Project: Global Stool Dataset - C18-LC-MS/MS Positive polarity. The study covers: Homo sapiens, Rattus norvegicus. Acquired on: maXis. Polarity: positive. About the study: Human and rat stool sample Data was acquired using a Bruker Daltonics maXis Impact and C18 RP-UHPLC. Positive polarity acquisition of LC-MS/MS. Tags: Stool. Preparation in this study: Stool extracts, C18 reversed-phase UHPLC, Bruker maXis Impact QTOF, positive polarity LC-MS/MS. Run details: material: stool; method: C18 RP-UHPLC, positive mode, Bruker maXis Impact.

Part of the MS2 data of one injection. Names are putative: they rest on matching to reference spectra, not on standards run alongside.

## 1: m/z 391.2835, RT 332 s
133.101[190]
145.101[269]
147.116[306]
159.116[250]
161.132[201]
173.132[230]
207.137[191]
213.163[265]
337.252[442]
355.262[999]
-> C24H40O5, seen as [M+H-H2O]+. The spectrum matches cholic acid, C1C(O)C2C(CC(O)C3(C)C(C(C)CCC(=O)O)CCC23)C2(C)CCC(O)CC12 (MSI level 2). The isomer 3a,4b,7a-trihydroxy-5b-cholanoic acid (CC(CCC(=O)O)C1CCC2C3C(O)CC4C(O)C(O)CCC4(C)C3CCC12C) fits about as well. Compound class: Lipids and lipid-like molecules / Steroids and steroid derivatives.
Annotated peaks: 355.262 C24H35O2+ (loss of 2 H2O); 337.252 C24H33O+ (loss of 3 H2O); 213.163 C16H21+; 207.137 C13H19O2+; 173.132 C13H17+; 161.132 C12H17+; 159.116 C12H15+; 147.116 C11H15+; 145.101 C11H13+; 133.101 C10H13+

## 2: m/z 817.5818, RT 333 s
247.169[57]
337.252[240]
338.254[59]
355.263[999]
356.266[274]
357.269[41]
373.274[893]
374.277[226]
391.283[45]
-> Composition C48H81O10+; not identified further. Likely class: Steroids and steroid derivatives. (p = 1.00).
Annotated peaks: 391.283 C24H39O4+; 373.274 C24H37O3+; 355.263 C24H35O2+; 337.252 C24H33O+; 247.169 C16H23O2+
Ranked candidates for C24H40O5 [2M+H]+: cholic acid, CC(CCC(=O)O)C1CCC2C3C(O)CC4CC(O)CCC4(C)C3CC(O)C12C (30%); none of these (70%)

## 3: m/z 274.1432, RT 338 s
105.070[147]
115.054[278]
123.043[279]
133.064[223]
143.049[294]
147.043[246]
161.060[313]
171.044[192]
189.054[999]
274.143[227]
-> Composition C16H20NO3+; not identified further. (p = 1.00).
Annotated peaks: 274.143 C16H20NO3+ precursor; 189.054 C11H9O3+ (loss of C5H11N); 171.044 C11H7O2+; 161.060 C10H9O2+; 143.049 C10H7O+; 133.064 C9H9O+; 123.043 C7H7O2+; 115.054 C9H7+; 105.070 C8H9+

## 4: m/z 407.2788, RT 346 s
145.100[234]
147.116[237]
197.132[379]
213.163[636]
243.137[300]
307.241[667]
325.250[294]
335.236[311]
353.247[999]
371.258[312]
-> [M+H]+, C24H38O5, CC(CCC(=O)O)C1CCC2C3C(O)CC4CC(O)CCC4(C)C3CC(=O)C12C, 3-alpha-7-beta-12-keto [level 2]. Belongs to Steroids and steroid derivatives.
Annotated peaks: 371.258 C24H35O3+ (loss of 2 H2O); 353.247 C24H33O2+ (loss of 3 H2O); 335.236 C24H31O+ (loss of H8O4); 325.250 C23H33O+ (loss of CH6O4); 307.241 C23H31+; 213.163 C16H21+; 197.132 C15H17+; 147.116 C11H15+; 145.100 C11H13+

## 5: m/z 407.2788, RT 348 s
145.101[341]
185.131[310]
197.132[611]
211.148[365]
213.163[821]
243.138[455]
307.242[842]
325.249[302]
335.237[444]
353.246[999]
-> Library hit: 3-alpha-7-beta-12-keto; C24H38O5; [M+H]+; CC(CCC(=O)O)C1CCC2C3C(O)CC4CC(O)CCC4(C)C3CC(=O)C12C. (Lipids and lipid-like molecules > Steroids and steroid derivatives).
Annotated peaks: 353.246 C24H33O2+ (loss of 3 H2O); 335.237 C24H31O+ (loss of H8O4); 307.242 C23H31+; 213.163 C16H21+; 211.148 C16H19+; 197.132 C15H17+; 185.131 C14H17+; 145.101 C11H13+

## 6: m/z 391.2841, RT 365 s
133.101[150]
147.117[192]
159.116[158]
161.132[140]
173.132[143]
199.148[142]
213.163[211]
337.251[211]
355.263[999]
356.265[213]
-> Composition C24H39O4+; not identified further. Likely class: Steroids and steroid derivatives. (p = 1.00).
Annotated peaks: 355.263 C24H35O2+ (loss of 2 H2O); 337.251 C24H33O+ (loss of 3 H2O); 213.163 C16H21+; 199.148 C15H19+; 173.132 C13H17+; 161.132 C12H17+; 159.116 C12H15+; 147.117 C11H15+; 133.101 C10H13+

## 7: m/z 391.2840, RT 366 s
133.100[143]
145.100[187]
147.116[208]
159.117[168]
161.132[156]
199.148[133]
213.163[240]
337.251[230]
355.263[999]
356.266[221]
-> Composition C24H39O4+; not identified further. Likely class: Steroids and steroid derivatives. (p = 1.00).
Annotated peaks: 355.263 C24H35O2+ (loss of 2 H2O); 337.251 C24H33O+ (loss of 3 H2O); 213.163 C16H21+; 199.148 C15H19+; 161.132 C12H17+; 159.117 C12H15+; 147.116 C11H15+; 145.100 C11H13+; 133.100 C10H13+

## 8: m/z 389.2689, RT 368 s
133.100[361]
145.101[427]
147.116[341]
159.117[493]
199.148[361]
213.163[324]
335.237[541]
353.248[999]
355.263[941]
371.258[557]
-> Composition C24H37O4+; not identified further. Likely class: Steroids and steroid derivatives. (p = 1.00).
Annotated peaks: 371.258 C24H35O3+ (loss of H2O); 353.248 C24H33O2+ (loss of 2 H2O); 335.237 C24H31O+ (loss of 3 H2O); 213.163 C16H21+; 199.148 C15H19+; 159.117 C12H15+; 147.116 C11H15+; 145.101 C11H13+; 133.100 C10H13+

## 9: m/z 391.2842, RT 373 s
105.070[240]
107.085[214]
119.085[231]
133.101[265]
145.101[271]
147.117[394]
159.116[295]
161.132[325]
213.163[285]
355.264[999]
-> Ion C24H39O4+, likely [M+H]+ of C24H38O4; structure open. Likely class: Steroids and steroid derivatives. (p = 0.78).
Annotated peaks: 355.264 C24H35O2+ (loss of 2 H2O); 213.163 C16H21+; 161.132 C12H17+; 159.116 C12H15+; 147.117 C11H15+; 145.101 C11H13+; 133.101 C10H13+; 119.085 C9H11+; 107.085 C8H11+; 105.070 C8H9+
Ranked candidates: CC(CCC(=O)O)C1CCC2C3CC(=O)C4CC(O)CCC4(C)C3CCC12C as [M+H]+ (16%); 3beta,7beta-Dihydroxychol-5-en-24-oic Acid, CC(CCC(=O)O)C1CCC2C3C(O)C=C4CC(O)CCC4(C)C3CCC12C as [M+H]+ (6%); Muricholic acid, CC(CCC(=O)O)C1CCC2C3C(O)C(O)C4CC(O)CCC4(C)C3CCC12C as [M+H-H2O]+ (4%); 12alpha-hydroxy-3-oxo-5beta-cholan-24-oate, CC(CCC(=O)O)C1CCC2C3CCC4CC(=O)CCC4(C)C3CC(O)C12C as [M+H]+ (4%); none of these (70%)

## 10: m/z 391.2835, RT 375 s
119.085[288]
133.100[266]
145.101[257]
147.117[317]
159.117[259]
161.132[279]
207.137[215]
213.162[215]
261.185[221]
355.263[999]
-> Ion C24H39O4+, likely [M+H]+ of C24H38O4; structure open. Likely class: Steroids and steroid derivatives. (p = 0.78).
Annotated peaks: 355.263 C24H35O2+ (loss of 2 H2O); 261.185 C17H25O2+; 213.162 C16H21+; 207.137 C13H19O2+; 161.132 C12H17+; 159.117 C12H15+; 147.117 C11H15+; 145.101 C11H13+; 133.100 C10H13+; 119.085 C9H11+
Ranked candidates: CC(CCC(=O)O)C1CCC2C3CC(=O)C4CC(O)CCC4(C)C3CCC12C as [M+H]+ (16%); 3beta,7beta-Dihydroxychol-5-en-24-oic Acid, CC(CCC(=O)O)C1CCC2C3C(O)C=C4CC(O)CCC4(C)C3CCC12C as [M+H]+ (6%); Muricholic acid, CC(CCC(=O)O)C1CCC2C3C(O)C(O)C4CC(O)CCC4(C)C3CCC12C as [M+H-H2O]+ (4%); 12alpha-hydroxy-3-oxo-5beta-cholan-24-oate, CC(CCC(=O)O)C1CCC2C3CCC4CC(=O)CCC4(C)C3CC(O)C12C as [M+H]+ (4%); none of these (70%)

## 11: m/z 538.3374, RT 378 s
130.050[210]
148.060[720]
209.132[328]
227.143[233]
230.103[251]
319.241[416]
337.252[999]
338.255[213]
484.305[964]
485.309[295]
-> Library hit: Glu-CA; C29H47NO8; [M+H]+; CC(CCC(=O)NC(CCC(=O)O)C(=O)O)C1CCC2C3C(O)CC4CC(O)CCC4(C)C3CC(O)C12C.
Annotated peaks: 484.305 C29H42NO5+ (loss of 3 H2O); 230.103 C10H16NO5+ from *C(C)CCC(=O)NC(CCC(=O)O)C(=O)O; 227.143 C16H19O+; 209.132 C16H17+; 148.060 C5H10NO4+ from *NC(CCC(=O)O)C(=O)O; 130.050 C5H8NO3+

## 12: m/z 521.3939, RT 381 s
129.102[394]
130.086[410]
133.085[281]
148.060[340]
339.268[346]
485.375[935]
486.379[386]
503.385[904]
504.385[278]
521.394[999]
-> Ion C30H53N2O5+, likely [M+H]+ of C30H52N2O5; structure open. Likely class: Steroids and steroid derivatives. (p = 0.77).
Annotated peaks: 521.394 C30H53N2O5+ precursor; 503.385 C30H51N2O4+ (loss of H2O); 485.375 C30H49N2O3+ (loss of 2 H2O); 148.060 C5H10NO4+; 130.086 C6H12NO2+; 129.102 C6H13N2O+
Ranked candidates for C30H52N2O5 [M+H]+: Lys-CDCA, CC(CCC(=O)NC(CCCCN)C(=O)O)C1CCC2C3C(O)CC4CC(O)CCC4(C)C3CCC12C (9%); CC(CCC(=O)NCCCCC(N)C(=O)O)C1CCC2C3C(O)CC4CC(O)CCC4(C)C3CCC12C (in silico) (6%); CC(CCC(=O)NCCCCC(N)C(=O)O)C1CCC2C3CCC4CC(O)CCC4(C)C3CC(O)C12C (5%); CC(CCC(=O)NCCCCC(N)C(=O)O)C1CCC2C3CC(O)C4CC(O)CCC4(C)C3CCC12C (in silico) (3%); none of these (77%)

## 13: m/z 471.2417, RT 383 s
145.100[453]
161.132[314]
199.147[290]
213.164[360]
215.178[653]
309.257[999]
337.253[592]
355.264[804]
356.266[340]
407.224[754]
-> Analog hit: 12-Ketolithocholic acid | CC(CCC(=O)O)C1CCC2C3CCC4CC(O)CCC4(C)C3CC(=O)C12C | [M+H]+ | delta +79.9568 | +O3S. 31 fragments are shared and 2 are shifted. Ion C24H39O7S+, neutral C24H38O7S. The formula is firmer than the structure.
Annotated peaks: 407.224 C23H35O4S+ (loss of CH2O2 + H2O); 355.264 C21H39O2S+; 309.257 C23H33+; 215.178 C16H23+; 213.164 C16H21+; 199.147 C15H19+; 161.132 C12H17+; 145.100 C11H13+

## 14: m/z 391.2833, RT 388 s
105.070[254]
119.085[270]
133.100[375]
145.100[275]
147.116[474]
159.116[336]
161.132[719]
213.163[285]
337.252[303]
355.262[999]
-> Ion C24H39O4+, likely [M+H]+ of C24H38O4; structure open. Likely class: Steroids and steroid derivatives. (p = 0.79).
Annotated peaks: 355.262 C24H35O2+ (loss of 2 H2O); 337.252 C24H33O+ (loss of 3 H2O); 213.163 C16H21+; 161.132 C12H17+; 159.116 C12H15+; 147.116 C11H15+; 145.100 C11H13+; 133.100 C10H13+; 119.085 C9H11+; 105.070 C8H9+
Ranked candidates: CC(CCC(=O)O)C1CCC2C3CC(=O)C4CC(O)CCC4(C)C3CCC12C as [M+H]+ (16%); 3beta,7beta-Dihydroxychol-5-en-24-oic Acid, CC(CCC(=O)O)C1CCC2C3C(O)C=C4CC(O)CCC4(C)C3CCC12C as [M+H]+ (6%); Muricholic acid, CC(CCC(=O)O)C1CCC2C3C(O)C(O)C4CC(O)CCC4(C)C3CCC12C as [M+H-H2O]+ (4%); 12alpha-hydroxy-3-oxo-5beta-cholan-24-oate, CC(CCC(=O)O)C1CCC2C3CCC4CC(=O)CCC4(C)C3CC(O)C12C as [M+H]+ (4%); none of these (70%)

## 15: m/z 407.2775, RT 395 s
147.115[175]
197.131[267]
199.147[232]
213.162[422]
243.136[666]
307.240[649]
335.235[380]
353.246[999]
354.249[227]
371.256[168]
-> Putatively 3-alpha-7-beta-12-keto (C24H38O5, [M+H]+): O=C1CC2C(C(O)CC3CC(O)CCC32C)C2CCC(C(C)CCC(=O)O)C12C. (Lipids and lipid-like molecules / Steroids and steroid derivatives).
Annotated peaks: 371.256 C24H35O3+ (loss of 2 H2O); 353.246 C24H33O2+ (loss of 3 H2O); 335.235 C24H31O+ (loss of H8O4); 307.240 C23H31+; 213.162 C16H21+; 199.147 C15H19+; 197.131 C15H17+; 147.115 C11H15+

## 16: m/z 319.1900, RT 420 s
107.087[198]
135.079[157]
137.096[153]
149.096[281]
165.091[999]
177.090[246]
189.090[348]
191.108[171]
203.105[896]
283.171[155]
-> Ion C19H27O4+, likely [M+H]+ of C19H26O4; structure open. (p = 0.92).
Annotated peaks: 189.090 C12H13O2+; 177.090 C11H13O2+; 165.091 C10H13O2+; 149.096 C10H13O+; 137.096 C9H13O+; 135.079 C9H11O+

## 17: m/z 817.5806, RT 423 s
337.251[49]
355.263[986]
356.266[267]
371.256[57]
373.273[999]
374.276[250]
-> Composition C48H81O10+; not identified further. Likely class: Steroids and steroid derivatives. (p = 1.00).
Annotated peaks: 373.273 C24H37O3+; 371.256 C24H35O3+; 355.263 C24H35O2+; 337.251 C24H33O+

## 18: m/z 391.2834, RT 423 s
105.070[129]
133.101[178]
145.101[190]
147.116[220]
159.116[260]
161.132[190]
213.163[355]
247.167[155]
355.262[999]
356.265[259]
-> Composition C24H39O4+; not identified further. Likely class: Steroids and steroid derivatives. (p = 1.00).
Annotated peaks: 355.262 C24H35O2+ (loss of 2 H2O); 247.167 C16H23O2+; 213.163 C16H21+; 161.132 C12H17+; 159.116 C12H15+; 147.116 C11H15+; 145.101 C11H13+; 133.101 C10H13+; 105.070 C8H9+

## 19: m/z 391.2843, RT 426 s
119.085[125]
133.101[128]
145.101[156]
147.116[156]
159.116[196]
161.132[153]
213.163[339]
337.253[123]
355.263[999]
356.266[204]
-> Composition C24H39O4+; not identified further. Likely class: Steroids and steroid derivatives. (p = 1.00).
Annotated peaks: 355.263 C24H35O2+ (loss of 2 H2O); 337.253 C24H33O+ (loss of 3 H2O); 213.163 C16H21+; 161.132 C12H17+; 159.116 C12H15+; 147.116 C11H15+; 145.101 C11H13+; 133.101 C10H13+; 119.085 C9H11+

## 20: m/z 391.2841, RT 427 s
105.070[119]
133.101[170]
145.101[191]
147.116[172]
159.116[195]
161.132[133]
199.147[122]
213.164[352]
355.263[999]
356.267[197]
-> Composition C24H39O4+; not identified further. Likely class: Steroids and steroid derivatives. (p = 1.00).
Annotated peaks: 355.263 C24H35O2+ (loss of 2 H2O); 213.164 C16H21+; 199.147 C15H19+; 161.132 C12H17+; 159.116 C12H15+; 147.116 C11H15+; 145.101 C11H13+; 133.101 C10H13+; 105.070 C8H9+

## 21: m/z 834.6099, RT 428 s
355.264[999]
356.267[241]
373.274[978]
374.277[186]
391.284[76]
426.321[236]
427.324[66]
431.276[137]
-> Composition C48H84NO10+; not identified further. Likely class: Steroids and steroid derivatives. (p = 0.97).
Annotated peaks: 431.276 C26H39O5+; 426.321 C24H44NO5+; 391.284 C24H39O4+; 373.274 C24H37O3+; 355.264 C24H35O2+

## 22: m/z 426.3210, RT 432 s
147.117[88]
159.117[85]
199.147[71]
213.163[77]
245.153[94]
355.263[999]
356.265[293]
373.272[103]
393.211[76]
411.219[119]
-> Tentative: cholic acid (C24H40O5, [M+NH4]+), CC(CCC(=O)O)C1CCC2C3C(O)CC4CC(O)CCC4(C)C3CC(O)C12C, or a close isomer. Belongs to Steroids and steroid derivatives. Possibly an in-source product of 21.
Annotated peaks: 355.263 C24H35O2+ (loss of H9NO3); 213.163 C16H21+; 199.147 C15H19+; 159.117 C12H15+; 147.117 C11H15+

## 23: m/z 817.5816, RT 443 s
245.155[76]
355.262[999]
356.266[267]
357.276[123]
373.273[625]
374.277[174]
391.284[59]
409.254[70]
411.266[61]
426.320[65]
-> Composition C48H81O10+; not identified further. Likely class: Steroids and steroid derivatives. (p = 1.00).
Annotated peaks: 411.266 C30H35O+; 409.254 C30H33O+; 391.284 C24H39O4+; 373.273 C24H37O3+; 357.276 C24H37O2+; 355.262 C24H35O2+
Ranked candidates for C24H40O5 [2M+H]+: cholic acid, CC(CCC(=O)O)C1CCC2C3C(O)CC4CC(O)CCC4(C)C3CC(O)C12C (30%); none of these (70%)

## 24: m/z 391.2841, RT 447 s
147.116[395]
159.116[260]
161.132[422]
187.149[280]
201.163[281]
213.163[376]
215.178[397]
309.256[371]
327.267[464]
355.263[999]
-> [M+H]+, C24H38O4, CC(CCC(=O)O)C1CCC2C3CCC4CC(O)CCC4(C)C3CC(=O)C12C, 12-Ketolithocholic acid [level 2]. (Lipids and lipid-like molecules > Steroids and steroid derivatives).
Annotated peaks: 355.263 C24H35O2+ (loss of 2 H2O); 327.267 C23H35O+ (loss of CH2O2 + H2O); 309.256 C23H33+ (loss of CH6O4); 215.178 C16H23+; 213.163 C16H21+; 201.163 C15H21+; 161.132 C12H17+; 159.116 C12H15+; 147.116 C11H15+

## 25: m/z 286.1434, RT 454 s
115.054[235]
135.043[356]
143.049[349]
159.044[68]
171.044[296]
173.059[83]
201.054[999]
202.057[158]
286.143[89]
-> Level 2: Piperine | C17H19NO3 | [M+H]+ | O=C(C=CC=Cc1ccc2c(c1)OCO2)N1CCCCC1 Isomers are not excluded. (Alkaloids and derivatives).
Annotated peaks: 286.143 C17H20NO3+ precursor; 201.054 C12H9O3+ from *C(=O)C=CC=Cc1ccc2c(c1)OCO2; 173.059 C11H9O2+ from *C=CC=Cc1ccc2c(c1)OCO2; 171.044 C11H7O2+; 159.044 C10H7O2+; 143.049 C10H7O+; 135.043 C8H7O2+; 115.054 C9H7+

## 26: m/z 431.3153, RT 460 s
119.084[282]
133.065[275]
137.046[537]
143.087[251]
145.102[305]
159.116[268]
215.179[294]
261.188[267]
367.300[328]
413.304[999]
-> Composition C27H43O4+; not identified further. (p = 1.00).
Annotated peaks: 413.304 C27H41O3+ (loss of H2O); 367.300 C26H39O+ (loss of CH2O2 + H2O); 215.179 C16H23+; 159.116 C12H15+; 145.102 C11H13+; 133.065 C9H9O+

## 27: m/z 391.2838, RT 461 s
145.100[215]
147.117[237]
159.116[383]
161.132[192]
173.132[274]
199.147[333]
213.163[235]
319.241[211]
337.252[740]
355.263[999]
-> Composition C24H39O4+; not identified further. Likely class: Steroids and steroid derivatives. May be an in-source fragment. (p = 1.00).
Annotated peaks: 355.263 C24H35O2+ (loss of 2 H2O); 337.252 C24H33O+ (loss of 3 H2O); 319.241 C24H31+ (loss of H8O4); 213.163 C16H21+; 199.147 C15H19+; 173.132 C13H17+; 161.132 C12H17+; 159.116 C12H15+; 147.117 C11H15+; 145.100 C11H13+

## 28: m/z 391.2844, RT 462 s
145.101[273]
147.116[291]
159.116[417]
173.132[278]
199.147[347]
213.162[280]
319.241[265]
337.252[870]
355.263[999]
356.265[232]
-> Composition C24H39O4+; not identified further. Likely class: Steroids and steroid derivatives. May be an in-source fragment. (p = 1.00).
Annotated peaks: 355.263 C24H35O2+ (loss of 2 H2O); 337.252 C24H33O+ (loss of 3 H2O); 319.241 C24H31+ (loss of H8O4); 213.162 C16H21+; 199.147 C15H19+; 173.132 C13H17+; 159.116 C12H15+; 147.116 C11H15+; 145.101 C11H13+

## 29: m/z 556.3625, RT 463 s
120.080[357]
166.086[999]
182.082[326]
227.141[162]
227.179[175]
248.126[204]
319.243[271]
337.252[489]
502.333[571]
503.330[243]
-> C33H49NO6, [M+H]+: Phe-CA or an isomer (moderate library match). CC(CCC(=O)NC(Cc1ccccc1)C(=O)O)C1CCC2C3C(O)CC4CC(O)CCC4(C)C3CC(O)C12C.
Annotated peaks: 502.333 C33H44NO3+ (loss of 3 H2O); 337.252 C24H33O+; 248.126 C14H18NO3+; 227.179 C17H23+; 166.086 C9H12NO2+; 120.080 C8H10N+

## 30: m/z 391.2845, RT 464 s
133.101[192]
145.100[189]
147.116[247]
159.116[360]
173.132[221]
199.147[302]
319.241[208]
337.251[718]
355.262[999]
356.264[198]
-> Composition C24H39O4+; not identified further. Likely class: Steroids and steroid derivatives. May be an in-source fragment. (p = 1.00).
Annotated peaks: 355.262 C24H35O2+ (loss of 2 H2O); 337.251 C24H33O+ (loss of 3 H2O); 319.241 C24H31+ (loss of H8O4); 199.147 C15H19+; 173.132 C13H17+; 159.116 C12H15+; 147.116 C11H15+; 145.100 C11H13+; 133.101 C10H13+

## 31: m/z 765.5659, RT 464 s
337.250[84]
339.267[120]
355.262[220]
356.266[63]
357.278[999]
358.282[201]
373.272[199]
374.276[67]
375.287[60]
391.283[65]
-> Ion formula probably C48H77O7+. (p = 0.76).
Annotated peaks: 391.283 C24H39O4+; 375.287 C24H39O3+; 373.272 C24H37O3+; 357.278 C24H37O2+; 355.262 C24H35O2+; 339.267 C24H35O+; 337.250 C24H33O+

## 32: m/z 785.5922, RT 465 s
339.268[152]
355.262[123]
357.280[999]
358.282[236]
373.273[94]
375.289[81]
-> Composition C48H81O8+; not identified further. Likely class: Steroids and steroid derivatives. (p = 1.00).
Annotated peaks: 375.289 C24H39O3+; 373.273 C24H37O3+; 357.280 C24H37O2+; 355.262 C24H35O2+; 339.268 C24H35O+
Ranked candidates for C24H40O4 [2M+H]+: Deoxycholic acid, CC(CCC(=O)O)C1CCC2C3CCC4CC(O)CCC4(C)C3CC(O)C12C (30%); ChenoDeoxyCholic acid, CC(CCC(=O)O)C1CCC2C3C(O)CC4CC(O)CCC4(C)C3CCC12C (13%); Hyodeoxycholic acid, CC(CCC(=O)O)C1CCC2C3CC(O)C4CC(O)CCC4(C)C3CCC12C (5%); CC(CCC(=O)O)C1CCC2C3CCC4CC(O)CCC4(C)C3C(O)CC12C (4%); 1beta,3alpha-Dihydroxy-5beta-cholan-24-oic Acid, CC(CCC(=O)O)C1CCC2C3CCC4CC(O)CC(O)C4(C)C3CCC12C (3%); none of these (45%)

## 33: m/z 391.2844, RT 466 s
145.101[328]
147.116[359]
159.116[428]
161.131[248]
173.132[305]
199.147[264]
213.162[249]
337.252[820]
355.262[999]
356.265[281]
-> Composition C24H39O4+; not identified further. Likely class: Steroids and steroid derivatives. May be an in-source fragment. (p = 1.00).
Annotated peaks: 355.262 C24H35O2+ (loss of 2 H2O); 337.252 C24H33O+ (loss of 3 H2O); 213.162 C16H21+; 199.147 C15H19+; 173.132 C13H17+; 161.131 C12H17+; 159.116 C12H15+; 147.116 C11H15+; 145.101 C11H13+

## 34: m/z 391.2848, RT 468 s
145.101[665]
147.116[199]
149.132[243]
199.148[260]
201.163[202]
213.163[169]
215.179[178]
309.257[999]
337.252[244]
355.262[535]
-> Neutral formula C24H38O4 ([M+H]+); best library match 12-Ketolithocholic acid, SMILES CC(CCC(=O)O)C1CCC2C3CCC4CC(O)CCC4(C)C3CC(=O)C12C. A positional isomer or stereoisomer could give the same spectrum. Belongs to Steroids and steroid derivatives.
Annotated peaks: 355.262 C24H35O2+ (loss of 2 H2O); 337.252 C24H33O+ (loss of 3 H2O); 309.257 C23H33+ (loss of CH6O4); 215.179 C16H23+; 213.163 C16H21+; 201.163 C15H21+; 199.148 C15H19+; 149.132 C11H17+; 147.116 C11H15+; 145.101 C11H13+

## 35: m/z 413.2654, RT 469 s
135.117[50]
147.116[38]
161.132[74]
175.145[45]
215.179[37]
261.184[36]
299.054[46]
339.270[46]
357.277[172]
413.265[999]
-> Level 3: related to the [M+Na]+ ion of Deoxycholic acid, CC(CCC(=O)O)C1CCC2C3CCC4CC(O)CCC4(C)C3CC(O)C12C, with -H2 (-2.0157 Da). (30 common, 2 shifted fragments) Ion C24H38NaO4+, neutral C24H38O4. The formula is firmer than the structure.
Annotated peaks: 413.265 C24H38NaO4+ precursor; 261.184 C17H25O2+; 215.179 C16H23+; 161.132 C12H17+; 147.116 C11H15+; 135.117 C10H15+

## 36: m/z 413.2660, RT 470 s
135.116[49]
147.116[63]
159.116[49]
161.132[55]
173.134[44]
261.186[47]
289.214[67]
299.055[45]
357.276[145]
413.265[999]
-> Ion formula probably C24H38NaO4+. (p = 0.74).
Annotated peaks: 413.265 C24H38NaO4+ precursor; 261.186 C17H25O2+; 161.132 C12H17+; 159.116 C12H15+; 147.116 C11H15+; 135.116 C10H15+

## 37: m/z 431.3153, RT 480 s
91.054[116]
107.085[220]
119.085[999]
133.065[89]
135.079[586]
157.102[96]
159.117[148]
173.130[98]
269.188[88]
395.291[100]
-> Composition C27H43O4+; not identified further. (p = 1.00).
Annotated peaks: 395.291 C27H39O2+ (loss of 2 H2O); 269.188 C19H25O+; 159.117 C12H15+; 157.102 C12H13+; 135.079 C9H11O+; 133.065 C9H9O+; 119.085 C9H11+; 107.085 C8H11+; 91.054 C7H7+

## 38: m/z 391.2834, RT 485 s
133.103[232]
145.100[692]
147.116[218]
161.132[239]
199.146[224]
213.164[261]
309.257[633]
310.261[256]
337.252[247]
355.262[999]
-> Composition C24H39O4+; not identified further. Likely class: Steroids and steroid derivatives. (p = 1.00).
Annotated peaks: 355.262 C24H35O2+ (loss of 2 H2O); 337.252 C24H33O+ (loss of 3 H2O); 309.257 C23H33+ (loss of CH6O4); 213.164 C16H21+; 161.132 C12H17+; 147.116 C11H15+; 145.100 C11H13+
Ranked candidates for C24H38O4 [M+H]+: Apocholic acid, CC(CCC(=O)O)C1CCC2=C3CCC4CC(O)CCC4(C)C3CC(O)C21C (7%); 3a,7k-chenodeoxy-cholic-acid, CC(CCC(=O)O)C1CCC2C3C(=O)CC4CC(O)CCC4(C)C3CCC12C (7%); 12alpha-hydroxy-3-oxo-5beta-cholan-24-oate, CC(CCC(=O)O)C1CCC2C3CCC4CC(=O)CCC4(C)C3CC(O)C12C (6%); 12-Ketolithocholic acid, CC(CCC(=O)O)C1CCC2C3CCC4CC(O)CCC4(C)C3CC(=O)C12C (5%); 3alpha,12beta-Dihydroxy-5beta-chol-6-en-24-oic Acid, CC(CCC(=O)O)C1CCC2C3C=CC4CC(O)CCC4(C)C3CC(O)C12C (4%); none of these (71%)
